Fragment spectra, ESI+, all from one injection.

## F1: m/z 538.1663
148.053:7[C5H11NO2P+] 152.115:26 152.126:7 281.071:5 282.045:15 283.044:5 417.174:12 425.138:9 451.125:45 460.175:141 460.203:64 477.926:13 494.152:27 494.183:7 538.166:999[C24H23F2N9O2P+ (precursor)]
Ion C24H23F2N9O2P+; neutral C24H22F2N9O2P, RDBE 18; structure open. It comes off at 0.6 min.

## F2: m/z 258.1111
58.067:6 60.084:30 71.075:18 86.097:72[C5H12N+] 98.985:30[H4O4P+] 104.108:389[C5H14NO+] 124.999:222[C2H6O4P+] 156.941:6 160.033:8 166.061:56 176.008:99 181.962:8 183.959:10 184.071:88 199.018:6 258.111:999[C8H21NO6P+ (precursor)]
[M+H]+ of Glycero-3-phosphocholine (C8H20NO6P); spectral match. C[N+](C)(C)CCOP(=O)([O-])OCC(O)CO. It comes off at 0.4 min.

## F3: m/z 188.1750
58.067:21 72.046:56 72.082:381 84.081:21[C5H10N+] 100.076:349[C5H10NO+] 112.113:22[C7H14N+] 114.092:35[C6H12NO+] 117.102:68[C5H13N2O+] 128.107:5 131.117:7 153.090:5 156.101:6 170.165:8 171.149:430[C9H19N2O+] 188.176:999[C9H22N3O+ (precursor)]
Ion C9H22N3O+, likely [M+H]+ of C9H21N3O; structure open. Class: Carboximidic acids and derivatives. It comes off at 0.5 min.

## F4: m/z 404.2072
69.035:39 83.051:15 85.030:13 93.071:47[C7H9+] 105.071:478[C8H9+] 111.044:24 119.050:25 121.065:369[C8H9O+] 129.055:63[C6H9O3+] 147.065:86[C6H11O4+] 263.091:12 265.109:12 267.123:237[C14H19O5+] 281.103:50[C14H17O6+] 369.170:48[C22H25O5+] 387.180:999[C22H27O6+] 404.208:360[C22H30NO6+ (precursor)]
Ion C22H30NO6+, likely [M+NH4]+ of C22H26O6; structure open. It comes off at 0.6 min.
Possible structures for C22H26O6 [M+NH4]+ (probability): Cc1ccc(C2OC3COC(c4ccc(C)cc4)OC3C(C(O)CO)O2)cc1: 47% | Cc1cccc(C2OC3COC(c4cccc(C)c4)OC3C(C(O)CO)O2)c1: 6% | Cc1ccccc1C1OC2COC(c3ccccc3C)OC2C(C(O)CO)O1: 5% | Cc1ccc(C2OCC(C3OC(c4ccc(C)cc4)OC3C(O)CO)O2)cc1: 4% | none of these: 38%

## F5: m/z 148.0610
56.051:154 84.045:999[C4H6NO+] 85.028:14[C4H5O2+] 85.046:72 102.056:181 130.050:500[C5H8NO3+] 131.052:69 148.061:735[C5H10NO4+ (precursor)]
Level 2: glutamic acid | C5H9NO4 | [M+H]+ | NC(CCC(=O)O)C(=O)O. It comes off at 0.4 min.

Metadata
Organism: Homo sapiens
Medium: delipidated serum DMEM
Treatment: BSA-oleate
Strain: HuH-7_Lok
Dose: 200 µM oleate for 24 h
Genotype: PPP1R3B knockdown (shRNA)
Material: HuH-7_Lok liver cell line cells
Study: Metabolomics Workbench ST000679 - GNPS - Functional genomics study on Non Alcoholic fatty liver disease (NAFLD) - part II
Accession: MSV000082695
